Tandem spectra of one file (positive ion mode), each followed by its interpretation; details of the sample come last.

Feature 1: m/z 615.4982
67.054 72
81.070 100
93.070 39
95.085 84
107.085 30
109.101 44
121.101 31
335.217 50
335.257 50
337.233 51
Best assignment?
The ion is C39H67O5+. Confidence 0.99. Observed at 539 s.
Peak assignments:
m/z 335.257 C21H35O3+
m/z 121.101 C9H13+
m/z 109.101 C8H13+
m/z 107.085 C8H11+
m/z 95.085 C7H11+
m/z 93.070 C7H9+
m/z 81.070 C6H9+
m/z 67.054 C5H7+

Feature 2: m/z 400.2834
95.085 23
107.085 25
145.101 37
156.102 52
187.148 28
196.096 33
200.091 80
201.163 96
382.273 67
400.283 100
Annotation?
Likely formula C25H37NO3 ([M+H]+, ion C25H38NO3+). Confidence 0.90. Observed at 542 s.
Peak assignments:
m/z 400.283 precursor
m/z 382.273 C25H36NO2+
m/z 201.163 C15H21+
m/z 196.096 C10H14NO3+
m/z 187.148 C14H19+
m/z 156.102 C8H14NO2+
m/z 145.101 C11H13+
m/z 107.085 C8H11+
m/z 95.085 C7H11+
Ranked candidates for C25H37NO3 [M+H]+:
CC=C(C)C1C(C)=CC2CCCC(C)C2C1C(=O)C1=C(O)C(C(C)C)N(C)C1=O, p=30%
CC=C(C)C1C(C)=CC2CCCC(C)C2C1C(O)=C1C(=O)NC(C(C)CC)C1=O (in silico), p=4%
none of these, p=66%

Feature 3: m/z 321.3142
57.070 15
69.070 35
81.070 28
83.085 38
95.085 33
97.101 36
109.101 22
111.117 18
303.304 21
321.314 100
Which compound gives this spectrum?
The ion is C22H41O+. Likely class: Fatty Acyls. Confidence 1.00. Observed at 556 s.
Peak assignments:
m/z 321.314 precursor
m/z 303.304 C22H39+
m/z 111.117 C8H15+
m/z 109.101 C8H13+
m/z 97.101 C7H13+
m/z 95.085 C7H11+
m/z 83.085 C6H11+
m/z 81.070 C6H9+
m/z 69.070 C5H9+
m/z 57.070 C4H9+

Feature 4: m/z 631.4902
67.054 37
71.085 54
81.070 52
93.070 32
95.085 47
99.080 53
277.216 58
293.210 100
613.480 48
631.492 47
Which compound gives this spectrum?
Likely formula C39H66O6 ([M+H]+, ion C39H67O6+). Likely class: Glycerolipids. Confidence 0.97. Observed at 596 s.
Peak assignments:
m/z 631.492 precursor
m/z 613.480 C39H65O5+
m/z 293.210 C18H29O3+
m/z 277.216 C18H29O2+
m/z 99.080 C6H11O+
m/z 95.085 C7H11+
m/z 93.070 C7H9+
m/z 81.070 C6H9+
m/z 71.085 C5H11+
m/z 67.054 C5H7+

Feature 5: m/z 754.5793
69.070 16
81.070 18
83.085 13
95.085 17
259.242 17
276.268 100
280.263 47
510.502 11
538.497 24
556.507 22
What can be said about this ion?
Likely formula C43H79NO9 ([M+H]+, ion C43H80NO9+). Confidence 0.91. Observed at 599 s.
Peak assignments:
m/z 556.507 C37H66NO2+
m/z 510.502 C36H64N+
m/z 280.263 C18H34NO+
m/z 276.268 C19H34N+
m/z 259.242 C19H31+
m/z 95.085 C7H11+
m/z 83.085 C6H11+
m/z 81.070 C6H9+
m/z 69.070 C5H9+

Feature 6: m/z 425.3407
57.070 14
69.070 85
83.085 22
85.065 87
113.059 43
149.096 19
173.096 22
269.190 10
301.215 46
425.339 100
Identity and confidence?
Likely formula C29H44O2 ([M+H]+, ion C29H45O2+). Likely class: Steroids and steroid derivatives. Confidence 0.81. Observed at 592 s.
Peak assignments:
m/z 425.339 precursor
m/z 301.215 C20H29O2+
m/z 269.190 C19H25O+
m/z 173.096 C12H13O+
m/z 149.096 C10H13O+
m/z 113.059 C6H9O2+
m/z 85.065 C5H9O+
m/z 83.085 C6H11+
m/z 69.070 C5H9+
m/z 57.070 C4H9+

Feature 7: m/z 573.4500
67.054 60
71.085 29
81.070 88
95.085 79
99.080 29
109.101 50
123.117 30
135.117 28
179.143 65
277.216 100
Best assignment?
Tentative composition C36H61O5+. Confidence 0.55. Observed at 566 s.
Peak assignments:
m/z 277.216 C18H29O2+
m/z 179.143 C12H19O+
m/z 135.117 C10H15+
m/z 123.117 C9H15+
m/z 109.101 C8H13+
m/z 99.080 C6H11O+
m/z 95.085 C7H11+
m/z 81.070 C6H9+
m/z 71.085 C5H11+
m/z 67.054 C5H7+

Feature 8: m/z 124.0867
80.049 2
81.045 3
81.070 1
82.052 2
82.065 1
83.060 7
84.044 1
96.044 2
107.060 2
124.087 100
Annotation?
The ion is C6H10N3+. Confidence 1.00. Observed at 581 s.
Peak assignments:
m/z 124.087 precursor
m/z 107.060 C6H7N2+
m/z 83.060 C4H7N2+
m/z 82.065 C5H8N+
m/z 81.045 C4H5N2+
m/z 80.049 C5H6N+

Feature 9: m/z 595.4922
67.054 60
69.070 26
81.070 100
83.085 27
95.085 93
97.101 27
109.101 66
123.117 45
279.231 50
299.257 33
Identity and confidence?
Tentative composition C36H67O6+. Confidence 0.81. Observed at 552 s.
Peak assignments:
m/z 299.257 C18H35O3+
m/z 279.231 C18H31O2+
m/z 123.117 C9H15+
m/z 109.101 C8H13+
m/z 97.101 C7H13+
m/z 95.085 C7H11+
m/z 83.085 C6H11+
m/z 81.070 C6H9+
m/z 69.070 C5H9+
m/z 67.054 C5H7+

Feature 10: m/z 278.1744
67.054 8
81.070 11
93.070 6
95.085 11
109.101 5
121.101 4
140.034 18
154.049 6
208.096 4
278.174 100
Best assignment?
Likely formula C16H23NO3 ([M+H]+, ion C16H24NO3+). Confidence 0.98. Observed at 541 s.
Peak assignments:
m/z 278.174 precursor
m/z 208.096 C11H14NO3+
m/z 154.049 C7H8NO3+
m/z 140.034 C6H6NO3+
m/z 121.101 C9H13+
m/z 109.101 C8H13+
m/z 95.085 C7H11+
m/z 93.070 C7H9+
m/z 81.070 C6H9+
m/z 67.054 C5H7+
Ranked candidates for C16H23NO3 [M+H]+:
Cordypyridone B, C=CC1(C)CC(C)CC(C)C1c1c(O)ccn(O)c1=O, p=18%
CC1CC(C)C2c3c(ccn(O)c3=O)OC(C)C2(C)C1, p=8%
Asperpyridone A, COn1ccc2c(c1=O)C1C(C)CC(C)CC1C(C)O2, p=4%
Hypocrellutin A, CC1CC(C)C2c3c(ccn(O)c3=O)OC(C)(C1)C2C, p=4%
Methyl pyridoxatin, C=CC1CC(C)CC(C)C1c1c(O)ccn(OC)c1=O, p=3%
none of these, p=63%

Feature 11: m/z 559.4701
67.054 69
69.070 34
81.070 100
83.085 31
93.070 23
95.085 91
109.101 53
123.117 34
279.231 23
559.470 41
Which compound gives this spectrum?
Tentative composition C36H63O4+. Confidence 0.82. Observed at 599 s.
Peak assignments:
m/z 559.470 precursor
m/z 279.231 C18H31O2+
m/z 123.117 C9H15+
m/z 109.101 C8H13+
m/z 95.085 C7H11+
m/z 93.070 C7H9+
m/z 83.085 C6H11+
m/z 81.070 C6H9+
m/z 69.070 C5H9+
m/z 67.054 C5H7+

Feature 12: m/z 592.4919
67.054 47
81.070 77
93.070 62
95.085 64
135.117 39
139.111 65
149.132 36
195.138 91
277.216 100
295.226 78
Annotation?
Tentative composition C36H66NO5+. Confidence 0.55. Observed at 597 s.
Peak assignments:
m/z 295.226 C18H31O3+
m/z 277.216 C18H29O2+
m/z 195.138 C12H19O2+
m/z 149.132 C11H17+
m/z 139.111 C9H15O+
m/z 135.117 C10H15+
m/z 95.085 C7H11+
m/z 93.070 C7H9+
m/z 81.070 C6H9+
m/z 67.054 C5H7+

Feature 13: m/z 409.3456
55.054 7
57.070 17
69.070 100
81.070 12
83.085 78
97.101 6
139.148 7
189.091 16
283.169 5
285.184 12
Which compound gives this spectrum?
The ion is C29H45O+. Likely class: Steroids and steroid derivatives. Confidence 0.92. Observed at 549 s.
Peak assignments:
m/z 139.148 C10H19+
m/z 97.101 C7H13+
m/z 83.085 C6H11+
m/z 81.070 C6H9+
m/z 69.070 C5H9+
m/z 57.070 C4H9+
m/z 55.054 C4H7+

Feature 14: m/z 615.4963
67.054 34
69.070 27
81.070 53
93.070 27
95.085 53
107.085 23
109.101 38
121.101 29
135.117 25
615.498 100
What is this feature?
The ion is C39H67O5+. Confidence 0.99. Observed at 565 s.
Peak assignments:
m/z 615.498 precursor
m/z 135.117 C10H15+
m/z 121.101 C9H13+
m/z 109.101 C8H13+
m/z 107.085 C8H11+
m/z 95.085 C7H11+
m/z 93.070 C7H9+
m/z 81.070 C6H9+
m/z 69.070 C5H9+
m/z 67.054 C5H7+

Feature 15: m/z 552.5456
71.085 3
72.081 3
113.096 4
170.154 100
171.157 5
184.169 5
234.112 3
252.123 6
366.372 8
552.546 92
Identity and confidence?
Likely formula C34H69N3O2 ([M+H]+, ion C34H70N3O2+). Confidence 0.80. Observed at 553 s.
Peak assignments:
m/z 552.546 precursor
m/z 366.372 C24H48NO+
m/z 184.169 C11H22NO+
m/z 170.154 C10H20NO+
m/z 113.096 C7H13O+
Ranked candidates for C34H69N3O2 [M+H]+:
CCCCCCCCCCCCCCCCCCCC(=O)NCCCCNCCCNC(=O)CCCCCC (in silico), p=12%
none of these, p=88%

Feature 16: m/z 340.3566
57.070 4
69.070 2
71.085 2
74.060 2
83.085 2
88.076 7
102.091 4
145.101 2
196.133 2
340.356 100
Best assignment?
Likely formula C22H45NO ([M+H]+, ion C22H46NO+). Confidence 0.98. Observed at 588 s.
Peak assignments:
m/z 340.356 precursor
m/z 102.091 C5H12NO+
m/z 88.076 C4H10NO+
m/z 83.085 C6H11+
m/z 74.060 C3H8NO+
m/z 71.085 C5H11+
m/z 69.070 C5H9+
m/z 57.070 C4H9+
Ranked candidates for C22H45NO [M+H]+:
Docosanamide, CCCCCCCCCCCCCCCCCCCCCC(N)=O, p=44%
none of these, p=56%

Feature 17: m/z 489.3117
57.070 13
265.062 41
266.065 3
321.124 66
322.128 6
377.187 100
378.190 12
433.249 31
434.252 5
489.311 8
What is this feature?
Likely formula C29H45O4P ([M+H]+, ion C29H46O4P+). Likely class: Organic phosphoric acids and derivatives. Confidence 0.96. Observed at 565 s.
Peak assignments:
m/z 489.311 precursor
m/z 433.249 C25H38O4P+
m/z 377.187 C21H30O4P+
m/z 321.124 C17H22O4P+
m/z 265.062 C13H14O4P+
m/z 57.070 C4H9+
Ranked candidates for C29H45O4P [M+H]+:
bis(2,4-ditert-butylphenyl) methyl phosphate, COP(=O)(Oc1ccc(C(C)(C)C)cc1C(C)(C)C)Oc1ccc(C(C)(C)C)cc1C(C)(C)C, p=30%
Cc1cc(C(C)(C)C)c(OP(=O)(O)Oc2ccc(C(C)(C)C)cc2C(C)(C)C)c(C(C)(C)C)c1 (in silico), p=8%
none of these, p=62%

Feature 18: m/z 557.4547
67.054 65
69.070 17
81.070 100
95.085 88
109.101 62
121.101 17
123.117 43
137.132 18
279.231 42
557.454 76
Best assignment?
The ion is C36H61O4+. Confidence 1.00. Observed at 558 s.
Peak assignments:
m/z 557.454 precursor
m/z 279.231 C18H31O2+
m/z 137.132 C10H17+
m/z 123.117 C9H15+
m/z 121.101 C9H13+
m/z 109.101 C8H13+
m/z 95.085 C7H11+
m/z 81.070 C6H9+
m/z 69.070 C5H9+
m/z 67.054 C5H7+

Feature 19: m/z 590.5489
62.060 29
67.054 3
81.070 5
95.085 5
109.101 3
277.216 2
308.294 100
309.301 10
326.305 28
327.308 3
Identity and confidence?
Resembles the [M+H-H2O]+ spectrum of Cer 36:2;O2 (m/z 546.5245); the precursor differs by +C2H4O. That gives C38H72NO3+. The scaffold is a hypothesis. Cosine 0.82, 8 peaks. Observed at 573 s.
Peak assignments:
m/z 326.305 C20H40NO2+
m/z 308.294 C20H38NO+
m/z 95.085 C7H11+
m/z 81.070 C6H9+

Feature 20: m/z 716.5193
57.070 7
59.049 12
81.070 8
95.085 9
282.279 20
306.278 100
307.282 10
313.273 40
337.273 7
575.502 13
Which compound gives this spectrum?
Lipid PE 34:2 (C39H74NO8P, [M+H]+); chains and positions are not fixed. Confidence 0.93. Observed at 550 s.
Peak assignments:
m/z 575.502 C37H67O4+
m/z 337.273 C21H37O3+
m/z 313.273 C19H37O3+
m/z 306.278 C20H36NO+
m/z 282.279 C18H36NO+
m/z 95.085 C7H11+
m/z 81.070 C6H9+
m/z 59.049 C3H7O+
m/z 57.070 C4H9+

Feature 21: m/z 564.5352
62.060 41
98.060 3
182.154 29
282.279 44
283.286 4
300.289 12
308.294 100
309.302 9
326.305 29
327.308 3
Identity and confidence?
Likely formula C36H69NO3 ([M+H]+, ion C36H70NO3+). Likely class: Fatty Acyls. Confidence 0.91. Observed at 554 s.
Peak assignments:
m/z 326.305 C20H40NO2+
m/z 308.294 C20H38NO+
m/z 300.289 C18H38NO2+
m/z 282.279 C18H36NO+
m/z 182.154 C11H20NO+
m/z 62.060 C2H8NO+
Ranked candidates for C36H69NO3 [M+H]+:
N-hexadecanoyl-N-(2-hydroxyethyl)octadec-9-enamide, CCCCCCCCC=CCCCCCCCC(=O)N(CCO)C(=O)CCCCCCCCCCCCCCC, p=19%
CCCCCCCCC=CCCCCCCCC(=O)NCCOC(=O)CCCCCCCCCCCCCCC (in silico), p=10%
CCCCCCCCC=CCCCCCCCC(=O)OCCNC(=O)CCCCCCCCCCCCCCC (in silico), p=7%
none of these, p=64%

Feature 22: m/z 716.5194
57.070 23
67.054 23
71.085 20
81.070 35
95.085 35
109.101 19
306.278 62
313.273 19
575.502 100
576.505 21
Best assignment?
PE 34:2, C39H74NO8P, [M+H]+; phosphatidylethanolamine by its class-specific fragments. Observed at 571 s.
Peak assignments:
m/z 575.502 C37H67O4+
m/z 313.273 C19H37O3+
m/z 306.278 C20H36NO+
m/z 109.101 C8H13+
m/z 95.085 C7H11+
m/z 81.070 C6H9+
m/z 71.085 C5H11+
m/z 67.054 C5H7+
m/z 57.070 C4H9+

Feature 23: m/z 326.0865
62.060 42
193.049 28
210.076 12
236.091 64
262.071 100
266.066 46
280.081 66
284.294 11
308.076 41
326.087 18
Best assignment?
Likely formula C14H15NO8 ([M+H]+, ion C14H16NO8+). Likely class: Carboxylic acids and derivatives. Confidence 0.98. Observed at 553 s.
Peak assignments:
m/z 326.087 precursor
m/z 308.076 C14H14NO7+
m/z 280.081 C13H14NO6+
m/z 266.066 C12H12NO6+
m/z 262.071 C13H12NO5+
m/z 236.091 C12H14NO4+
m/z 210.076 C10H12NO4+
m/z 193.049 C10H9O4+
m/z 62.060 C2H8NO+
Ranked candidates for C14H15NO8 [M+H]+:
COc1c(O)c(C)c2c(c1O)CN(C(CC(=O)O)C(=O)O)C2=O (in silico), p=19%
none of these, p=81%

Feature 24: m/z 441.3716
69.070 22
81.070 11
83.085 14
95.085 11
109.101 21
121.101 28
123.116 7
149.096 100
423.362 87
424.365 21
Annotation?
The ion is C30H49O2+. Likely class: Prenol lipids. Confidence 1.00. Observed at 587 s.
Peak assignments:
m/z 423.362 C30H47O+
m/z 149.096 C10H13O+
m/z 123.116 C9H15+
m/z 121.101 C9H13+
m/z 109.101 C8H13+
m/z 95.085 C7H11+
m/z 83.085 C6H11+
m/z 81.070 C6H9+
m/z 69.070 C5H9+

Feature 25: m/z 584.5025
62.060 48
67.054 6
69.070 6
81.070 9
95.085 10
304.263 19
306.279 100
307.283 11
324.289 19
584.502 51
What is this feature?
Likely formula C38H65NO3 ([M+H]+, ion C38H66NO3+). Confidence 0.71. Observed at 579 s.
Peak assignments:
m/z 584.502 precursor
m/z 324.289 C20H38NO2+
m/z 306.279 C20H36NO+
m/z 304.263 C20H34NO+
m/z 95.085 C7H11+
m/z 81.070 C6H9+
m/z 69.070 C5H9+
m/z 67.054 C5H7+
m/z 62.060 C2H8NO+
Ranked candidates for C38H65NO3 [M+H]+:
CCC=CCC=CCC=CCCCCCCCC(=O)OCCNC(=O)CCCCCCCC=CCC=CCCCCC (in silico), p=10%
CCC=CCC=CCC=CCCCCCCCC(=O)N(CCO)C(=O)CCCCCCCC=CCC=CCCCCC (in silico), p=5%
none of these, p=85%

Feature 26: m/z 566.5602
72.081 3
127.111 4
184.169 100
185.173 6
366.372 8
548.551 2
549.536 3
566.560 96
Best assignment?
Likely formula C35H71N3O2 ([M+H]+, ion C35H72N3O2+). Likely class: Fatty Acyls. Confidence 0.88. Observed at 597 s.
Peak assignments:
m/z 566.560 precursor
m/z 366.372 C24H48NO+
m/z 184.169 C11H22NO+
Ranked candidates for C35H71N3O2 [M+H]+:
CCCCCCCCCCCCCCCCCCCC(=O)NCCCCNCCCNC(=O)CCCCCCC (in silico), p=14%
none of these, p=86%

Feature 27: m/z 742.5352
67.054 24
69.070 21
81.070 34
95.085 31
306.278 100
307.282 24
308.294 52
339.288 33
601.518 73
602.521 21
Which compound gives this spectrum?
[M+H]+ of PE 36:3, C41H76NO8P (rule-based lipid annotation). Observed at 570 s.
Peak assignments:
m/z 601.518 C39H69O4+
m/z 339.288 C21H39O3+
m/z 308.294 C20H38NO+
m/z 306.278 C20H36NO+
m/z 95.085 C7H11+
m/z 81.070 C6H9+
m/z 69.070 C5H9+
m/z 67.054 C5H7+

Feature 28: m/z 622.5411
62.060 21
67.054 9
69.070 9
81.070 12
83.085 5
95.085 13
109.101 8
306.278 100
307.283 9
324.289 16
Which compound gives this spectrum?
The ion is C38H72NO5+. Likely class: Fatty Acyls. Confidence 0.95. Observed at 574 s.
Peak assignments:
m/z 324.289 C20H38NO2+
m/z 306.278 C20H36NO+
m/z 109.101 C8H13+
m/z 95.085 C7H11+
m/z 83.085 C6H11+
m/z 81.070 C6H9+
m/z 69.070 C5H9+
m/z 67.054 C5H7+
m/z 62.060 C2H8NO+

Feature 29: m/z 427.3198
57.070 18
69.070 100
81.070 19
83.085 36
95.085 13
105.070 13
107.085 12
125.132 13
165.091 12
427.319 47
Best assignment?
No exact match. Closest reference: Ergosterol peroxide, CC(C)C(C)C=CC(C)C1CCC2C1(C)CCC1C23C=CC2(CC(O)CCC12C)OO3 ([M+H]+ 429.3363), shifted by -2.0157 (-H2). So [M+H]+ of C28H42O3. The scaffold is a hypothesis. Observed at 597 s.
Peak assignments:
m/z 427.319 precursor
m/z 107.085 C8H11+
m/z 105.070 C8H9+
m/z 95.085 C7H11+
m/z 83.085 C6H11+
m/z 81.070 C6H9+
m/z 69.070 C5H9+
m/z 57.070 C4H9+

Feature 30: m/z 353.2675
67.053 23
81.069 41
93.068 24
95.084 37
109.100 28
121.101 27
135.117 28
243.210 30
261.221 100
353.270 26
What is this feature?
Lipid MG 18:3 (C21H36O4, [M+H]+); chains and positions are not fixed. Confidence 0.93. Observed at 545 s.
Peak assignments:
m/z 353.270 precursor
m/z 261.221 C18H29O+
m/z 243.210 C18H27+
m/z 135.117 C10H15+
m/z 121.101 C9H13+

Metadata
Source given for the study: Alternaria
Acquired on: Q Exactive
This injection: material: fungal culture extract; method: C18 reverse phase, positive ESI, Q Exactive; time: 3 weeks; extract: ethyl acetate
Dataset: Chemical and Genetic Fungal Diversity
Tags: LCMS, ALTERNARIA
MassIVE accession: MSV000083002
